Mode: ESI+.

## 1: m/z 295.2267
<91.0549, 127> (C7H7+)|<111.0800, 108> (C7H11O+)|<125.0969, 101> (C8H13O+)|<133.0995, 120>|<149.1297, 90>|<159.1164, 99> (C12H15+)|<161.1341, 111>|<163.1096, 107>|<177.1264, 88> (C12H17O+)|<179.1369, 130>|<189.1118, 375>|<195.1356, 225>|<249.2213, 73> (C17H29O+ loss of CH2O2)|<259.2065, 117> (C18H27O+ loss of 2 H2O)|<277.2156, 999> (C18H29O2+ loss of H2O)|<278.2192, 232>|<279.2336, 76>|<295.2263, 390> (C18H31O3+ (precursor))
ID: Composition C18H31O3+; not identified further. Estimated probability 1.00. Elutes at 4.9 min.

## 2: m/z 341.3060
<81.0698, 375> (C6H9+)|<83.0834, 213>|<95.0863, 822> (C7H11+)|<107.0862, 359> (C8H11+)|<109.1008, 354> (C8H13+)|<121.1027, 296>|<123.1141, 265>|<133.1011, 170> (C10H13+)|<149.1337, 129>|<161.1312, 260> (C12H17+)|<175.1507, 222>|<191.1761, 186>|<205.1963, 213>|<287.2768, 702>|<288.2786, 129>|<305.2856, 657> (C21H37O+ loss of 2 H2O)|<323.2948, 999> (C21H39O2+ loss of H2O)|<324.2953, 232>
ID: Likely formula C21H40O3 ([M+H]+, ion C21H41O3+). Estimated probability 0.95. Elutes at 5.7 min.
Chance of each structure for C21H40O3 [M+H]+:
- henicosa-12,15-diene-1,2,4-triol, CCCCCC=CCC=CCCCCCCCC(O)CC(O)CO (0.27)
- henicosa-12,15-diene-1,2,3-triol, CCCCCC=CCC=CCCCCCCCCC(O)C(O)CO (0.05)
- not listed (0.68)

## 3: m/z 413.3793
<95.0872, 120>|<113.0633, 52>|<117.0663, 58>|<123.1148, 65>|<147.1174, 92> (C11H15+)|<159.1157, 164> (C12H15+)|<173.1300, 65>|<191.1409, 121>|<231.1731, 73> (C16H23O+)|<232.1832, 52>|<255.2148, 62>|<273.2198, 70> (C19H29O+)|<329.3141, 51>|<373.7082, 52>|<395.3689, 765> (C29H47+ loss of H2O)|<396.3735, 213>|<397.3815, 56>|<413.3791, 999> (C29H49O+ (precursor))
ID: Composition C29H49O+; not identified further. Estimated probability 0.93. Elutes at 5.9 min.
Chance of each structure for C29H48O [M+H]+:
- 24-Methylenelophenol, C=C(CCC(C)C1CCC2C3=CCC4C(C)C(O)CCC4(C)C3CCC21C)C(C)C (0.27)
- 4,4-dimethyl-8,14-cholestadien-3beta-ol, CC(C)CCCC(C)C1CC=C2C3=C(CCC21C)C1(C)CCC(O)C(C)(C)C1CC3 (0.10)
- 4alpha-Methylfecosterol, C=C(CCC(C)C1CCC2C3=C(CCC21C)C1(C)CCC(O)C(C)C1CC3)C(C)C (0.07)
- CC(C)=CCCC(C)C1CCC2C3=C(CCC21C)C1(C)C(O)CCC(C)(C)C1CC3 (0.06)
- not listed (0.50)

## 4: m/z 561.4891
<81.0705, 390> (C6H9+)|<83.0863, 688> (C6H11+)|<93.0710, 213>|<95.0850, 374> (C7H11+)|<97.0628, 355>|<97.1001, 672> (C7H13+)|<109.1001, 246> (C8H13+)|<123.1170, 235> (C9H15+)|<135.1171, 276> (C10H15+)|<147.1175, 237> (C11H15+)|<165.1266, 374> (C11H17O+)|<179.1434, 273> (C12H19O+)|<207.1816, 210>|<245.2258, 349> (C18H29+)|<263.2394, 617>|<264.2419, 227>|<281.2439, 232>|<561.4893, 999> (C36H65O4+ (precursor))
ID: Composition C36H65O4+; not identified further. Class: Fatty Acyls. Estimated probability 1.00. Elutes at 6.5 min.

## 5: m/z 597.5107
<81.0699, 122> (C6H9+)|<83.0868, 138>|<97.1011, 231> (C7H13+)|<109.1025, 130>|<111.1171, 244> (C8H15+)|<119.0808, 150>|<121.1012, 135> (C9H13+)|<125.1315, 151> (C9H17+)|<133.1004, 148> (C10H13+)|<135.1135, 112>|<147.1157, 135> (C11H15+)|<153.1617, 104>|<181.1586, 102> (C12H21O+)|<197.1566, 107>|<245.2272, 308> (C18H29+)|<263.2363, 999> (C18H31O+)|<264.2426, 155>|<281.2478, 390> (C18H33O2+)
ID: Composition C36H69O6+; not identified further. Class: Fatty Acyls. Estimated probability 0.99. Elutes at 5.0 min.

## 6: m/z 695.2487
<137.0590, 318> (C8H9O2+)|<138.0622, 49>|<151.0387, 999> (C8H7O3+)|<152.0399, 74>|<259.0975, 107> (C15H15O4+)|<297.1128, 406> (C18H17O4+)|<298.1163, 65>|<321.1125, 112> (C20H17O4+)|<335.1267, 56> (C21H19O4+)|<341.1005, 60> (C19H17O6+)|<507.1854, 47> (C25H31O11+)|<525.1918, 47> (C32H29O7+)|<541.1876, 54> (C32H29O8+)|<543.2014, 63> (C32H31O8+)|<553.1870, 105> (C33H29O8+)|<677.2375, 241> (C40H37O10+ loss of H2O)|<678.2436, 91>|<695.2477, 111> (C40H39O11+ (precursor))
ID: Composition C40H39O11+; not identified further. Estimated probability 0.95. Elutes at 3.4 min.
